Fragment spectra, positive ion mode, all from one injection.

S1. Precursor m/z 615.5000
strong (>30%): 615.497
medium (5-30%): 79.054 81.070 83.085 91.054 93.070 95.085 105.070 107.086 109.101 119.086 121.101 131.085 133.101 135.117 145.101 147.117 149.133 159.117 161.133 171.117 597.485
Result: C39H67O5+; most likely C39H66O5 as [M+H]+. No structure assigned. Class: Glycerolipids. Confidence 0.93. Elutes at 689 s.
Fragment ions: m/z 79.054 C6H7+ | m/z 81.070 C6H9+ | m/z 83.085 C6H11+ | m/z 91.054 C7H7+ | m/z 93.070 C7H9+ | m/z 95.085 C7H11+ | m/z 105.070 C8H9+ | m/z 107.086 C8H11+ | m/z 109.101 C8H13+ | m/z 119.086 C9H11+ | m/z 131.085 C10H11+ | m/z 145.101 C11H13+ | m/z 149.133 C11H17+ | m/z 159.117 C12H15+ | m/z 161.133 C12H17+ | m/z 171.117 C13H15+ | m/z 597.485 C39H65O4+ (loss of H2O) | m/z 615.497 C39H67O5+ (precursor)

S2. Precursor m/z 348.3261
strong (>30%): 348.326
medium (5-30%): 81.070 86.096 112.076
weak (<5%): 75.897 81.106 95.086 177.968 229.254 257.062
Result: The ion is C23H42NO+. Confidence 1.00. Elutes at 689 s.
Fragment ions: m/z 81.070 C6H9+ | m/z 86.096 C5H12N+ | m/z 95.086 C7H11+ | m/z 112.076 C6H10NO+ | m/z 348.326 C23H42NO+ (precursor)

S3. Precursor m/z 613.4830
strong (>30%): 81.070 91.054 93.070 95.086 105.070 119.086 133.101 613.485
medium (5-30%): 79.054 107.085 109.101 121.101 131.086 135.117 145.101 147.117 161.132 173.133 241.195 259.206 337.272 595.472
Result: C39H65O5+; most likely C39H64O5 as [M+H]+. No structure assigned. Class: Glycerolipids. Confidence 0.93. Elutes at 661 s.
Fragment ions: m/z 79.054 C6H7+ | m/z 81.070 C6H9+ | m/z 91.054 C7H7+ | m/z 93.070 C7H9+ | m/z 95.086 C7H11+ | m/z 105.070 C8H9+ | m/z 107.085 C8H11+ | m/z 109.101 C8H13+ | m/z 119.086 C9H11+ | m/z 131.086 C10H11+ | m/z 145.101 C11H13+ | m/z 161.132 C12H17+ | m/z 173.133 C13H17+ | m/z 241.195 C18H25+ | m/z 259.206 C18H27O+ | m/z 337.272 C21H37O3+ | m/z 595.472 C39H63O4+ (loss of H2O) | m/z 613.485 C39H65O5+ (precursor)

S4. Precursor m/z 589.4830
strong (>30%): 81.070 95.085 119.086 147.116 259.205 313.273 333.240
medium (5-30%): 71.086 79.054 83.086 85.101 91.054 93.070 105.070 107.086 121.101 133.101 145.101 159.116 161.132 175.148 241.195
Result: C37H65O5+; most likely C37H64O5 as [M+H]+. No structure assigned. Class: Glycerolipids. Confidence 0.91. Elutes at 699 s.
Fragment ions: m/z 71.086 C5H11+ | m/z 79.054 C6H7+ | m/z 81.070 C6H9+ | m/z 83.086 C6H11+ | m/z 85.101 C6H13+ | m/z 91.054 C7H7+ | m/z 93.070 C7H9+ | m/z 95.085 C7H11+ | m/z 105.070 C8H9+ | m/z 107.086 C8H11+ | m/z 119.086 C9H11+ | m/z 145.101 C11H13+ | m/z 159.116 C12H15+ | m/z 161.132 C12H17+ | m/z 175.148 C13H19+ | m/z 241.195 C18H25+ | m/z 259.205 C18H27O+ | m/z 313.273 C19H37O3+

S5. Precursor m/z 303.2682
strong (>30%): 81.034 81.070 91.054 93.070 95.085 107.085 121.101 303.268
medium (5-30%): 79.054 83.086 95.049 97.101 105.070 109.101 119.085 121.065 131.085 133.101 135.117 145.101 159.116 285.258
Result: The ion is C21H35O+. Confidence 1.00. Elutes at 688 s.
Candidates for C21H34O [M+H]+, with the chance of each: 2-[(8Z,11Z)-heptadeca-8,11-dienyl]furan, CCCCCC=CCC=CCCCCCCCc1ccco1 11% | none of these 89%
Fragment ions: m/z 79.054 C6H7+ | m/z 81.034 C5H5O+ | m/z 81.070 C6H9+ | m/z 83.086 C6H11+ | m/z 91.054 C7H7+ | m/z 93.070 C7H9+ | m/z 95.049 C6H7O+ | m/z 95.085 C7H11+ | m/z 97.101 C7H13+ | m/z 105.070 C8H9+ (loss of C13H26O) | m/z 107.085 C8H11+ (loss of C13H24O) | m/z 109.101 C8H13+ (loss of C13H22O) | m/z 119.085 C9H11+ (loss of C12H24O) | m/z 121.065 C8H9O+ (loss of C13H26) | m/z 131.085 C10H11+ (loss of C11H24O) | m/z 145.101 C11H13+ (loss of C10H22O) | m/z 159.116 C12H15+ (loss of C9H20O) | m/z 285.258 C21H33+ (loss of H2O) | m/z 303.268 C21H35O+ (precursor)

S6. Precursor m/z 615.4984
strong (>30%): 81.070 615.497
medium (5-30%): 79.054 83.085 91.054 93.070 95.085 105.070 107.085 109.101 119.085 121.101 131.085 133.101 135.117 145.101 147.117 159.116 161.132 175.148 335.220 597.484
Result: C39H67O5+; most likely C39H66O5 as [M+H]+. No structure assigned. Class: Glycerolipids. Confidence 0.93. Elutes at 690 s.
Fragment ions: m/z 79.054 C6H7+ | m/z 81.070 C6H9+ | m/z 83.085 C6H11+ | m/z 91.054 C7H7+ | m/z 93.070 C7H9+ | m/z 95.085 C7H11+ | m/z 105.070 C8H9+ | m/z 107.085 C8H11+ | m/z 109.101 C8H13+ | m/z 119.085 C9H11+ | m/z 131.085 C10H11+ | m/z 145.101 C11H13+ | m/z 159.116 C12H15+ | m/z 161.132 C12H17+ | m/z 175.148 C13H19+ | m/z 615.497 C39H67O5+ (precursor)

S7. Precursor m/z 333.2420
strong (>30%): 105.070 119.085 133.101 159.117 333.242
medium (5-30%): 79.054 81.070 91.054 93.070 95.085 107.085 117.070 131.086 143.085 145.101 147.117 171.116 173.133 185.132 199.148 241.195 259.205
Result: The ion is C21H33O3+. Confidence 0.99. Elutes at 704 s.
Fragment ions: m/z 79.054 C6H7+ | m/z 81.070 C6H9+ | m/z 91.054 C7H7+ | m/z 93.070 C7H9+ | m/z 95.085 C7H11+ | m/z 105.070 C8H9+ | m/z 107.085 C8H11+ | m/z 117.070 C9H9+ | m/z 119.085 C9H11+ | m/z 131.086 C10H11+ | m/z 143.085 C11H11+ (loss of C10H22O3) | m/z 145.101 C11H13+ (loss of C10H20O3) | m/z 159.117 C12H15+ (loss of C9H18O3) | m/z 171.116 C13H15+ (loss of C8H18O3) | m/z 173.133 C13H17+ (loss of C8H16O3) | m/z 185.132 C14H17+ (loss of C7H16O3) | m/z 199.148 C15H19+ (loss of C6H14O3) | m/z 241.195 C18H25+ (loss of C3H8O3) | m/z 259.205 C18H27O+ (loss of C3H6O2) | m/z 333.242 C21H33O3+ (precursor)

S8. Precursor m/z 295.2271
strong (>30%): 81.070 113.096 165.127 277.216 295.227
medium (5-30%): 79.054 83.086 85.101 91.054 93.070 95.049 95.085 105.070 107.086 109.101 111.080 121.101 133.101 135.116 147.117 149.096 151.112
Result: The ion is C18H31O3+. Confidence 1.00. Elutes at 714 s.
Fragment ions: m/z 79.054 C6H7+ | m/z 81.070 C6H9+ | m/z 83.086 C6H11+ | m/z 85.101 C6H13+ | m/z 91.054 C7H7+ | m/z 93.070 C7H9+ | m/z 95.049 C6H7O+ | m/z 95.085 C7H11+ | m/z 105.070 C8H9+ (loss of C10H22O3) | m/z 107.086 C8H11+ (loss of C10H20O3) | m/z 109.101 C8H13+ (loss of C10H18O3) | m/z 111.080 C7H11O+ (loss of C11H20O2) | m/z 113.096 C7H13O+ (loss of C11H18O2) | m/z 149.096 C10H13O+ (loss of C8H18O2) | m/z 151.112 C10H15O+ (loss of C8H16O2) | m/z 165.127 C11H17O+ (loss of C7H14O2) | m/z 277.216 C18H29O2+ (loss of H2O) | m/z 295.227 C18H31O3+ (precursor)

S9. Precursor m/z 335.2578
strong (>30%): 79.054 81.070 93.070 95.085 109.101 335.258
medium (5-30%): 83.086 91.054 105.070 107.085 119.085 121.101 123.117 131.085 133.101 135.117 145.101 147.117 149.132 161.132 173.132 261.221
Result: The ion is C21H35O3+. May be an in-source fragment. Confidence 1.00. Elutes at 701 s.
Fragment ions: m/z 79.054 C6H7+ | m/z 81.070 C6H9+ | m/z 83.086 C6H11+ | m/z 91.054 C7H7+ | m/z 93.070 C7H9+ | m/z 95.085 C7H11+ | m/z 105.070 C8H9+ | m/z 107.085 C8H11+ | m/z 109.101 C8H13+ | m/z 119.085 C9H11+ | m/z 131.085 C10H11+ | m/z 145.101 C11H13+ (loss of C10H22O3) | m/z 149.132 C11H17+ (loss of C10H18O3) | m/z 161.132 C12H17+ (loss of C9H18O3) | m/z 173.132 C13H17+ (loss of C8H18O3) | m/z 261.221 C18H29O+ (loss of C3H6O2) | m/z 335.258 C21H35O3+ (precursor)

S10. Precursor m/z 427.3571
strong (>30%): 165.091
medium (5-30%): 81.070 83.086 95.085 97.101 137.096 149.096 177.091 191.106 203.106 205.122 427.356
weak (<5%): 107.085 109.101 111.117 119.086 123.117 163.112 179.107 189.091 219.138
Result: The ion is C29H47O2+. Class: Prenol lipids. Confidence 1.00. Elutes at 657 s.
Fragment ions: m/z 81.070 C6H9+ | m/z 83.086 C6H11+ | m/z 95.085 C7H11+ | m/z 97.101 C7H13+ | m/z 109.101 C8H13+ | m/z 137.096 C9H13O+ | m/z 149.096 C10H13O+ | m/z 163.112 C11H15O+ | m/z 165.091 C10H13O2+ | m/z 177.091 C11H13O2+ | m/z 191.106 C12H15O2+ | m/z 203.106 C13H15O2+ | m/z 205.122 C13H17O2+ | m/z 427.356 C29H47O2+ (precursor)

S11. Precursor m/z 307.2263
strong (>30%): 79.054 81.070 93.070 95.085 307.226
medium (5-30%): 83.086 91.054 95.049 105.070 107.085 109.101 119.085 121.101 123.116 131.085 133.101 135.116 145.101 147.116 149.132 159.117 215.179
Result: The ion is C19H31O3+. Confidence 1.00. Elutes at 705 s.
Fragment ions: m/z 79.054 C6H7+ | m/z 81.070 C6H9+ | m/z 83.086 C6H11+ | m/z 91.054 C7H7+ | m/z 93.070 C7H9+ | m/z 95.049 C6H7O+ | m/z 95.085 C7H11+ | m/z 105.070 C8H9+ | m/z 107.085 C8H11+ | m/z 109.101 C8H13+ (loss of C11H18O3) | m/z 119.085 C9H11+ (loss of C10H20O3) | m/z 131.085 C10H11+ (loss of C9H20O3) | m/z 145.101 C11H13+ (loss of C8H18O3) | m/z 149.132 C11H17+ (loss of C8H14O3) | m/z 159.117 C12H15+ (loss of C7H16O3) | m/z 215.179 C16H23+ (loss of C3H8O3) | m/z 307.226 C19H31O3+ (precursor)

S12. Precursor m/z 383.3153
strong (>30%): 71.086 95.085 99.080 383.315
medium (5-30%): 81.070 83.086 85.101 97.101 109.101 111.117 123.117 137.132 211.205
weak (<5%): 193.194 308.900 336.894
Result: The ion is C23H43O4+. Class: Glycerolipids. Confidence 0.99. Elutes at 663 s.
Fragment ions: m/z 71.086 C5H11+ | m/z 81.070 C6H9+ | m/z 83.086 C6H11+ | m/z 85.101 C6H13+ | m/z 95.085 C7H11+ | m/z 97.101 C7H13+ | m/z 99.080 C6H11O+ | m/z 109.101 C8H13+ | m/z 111.117 C8H15+ | m/z 137.132 C10H17+ | m/z 211.205 C14H27O+ (loss of C9H16O3) | m/z 383.315 C23H43O4+ (precursor)

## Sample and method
Organisms in the study include: Homo sapiens, Solanum lycopersicum
Acquired on: Q Exactive
Sample: material: mixture of extracts; group: mixture percent fecal 1_fecal 2_tomato_serum: 25_0_75_0; extract: 70/30 methanol/water, SPE; method: C18-RTshift chromatography, positive mode, Q Exactive
Title: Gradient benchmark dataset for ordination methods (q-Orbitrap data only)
Keywords: non-targeted LC-MS/MS, metabolomics, Benchmarking dataset, Gradient benchmarking dataset
MassIVE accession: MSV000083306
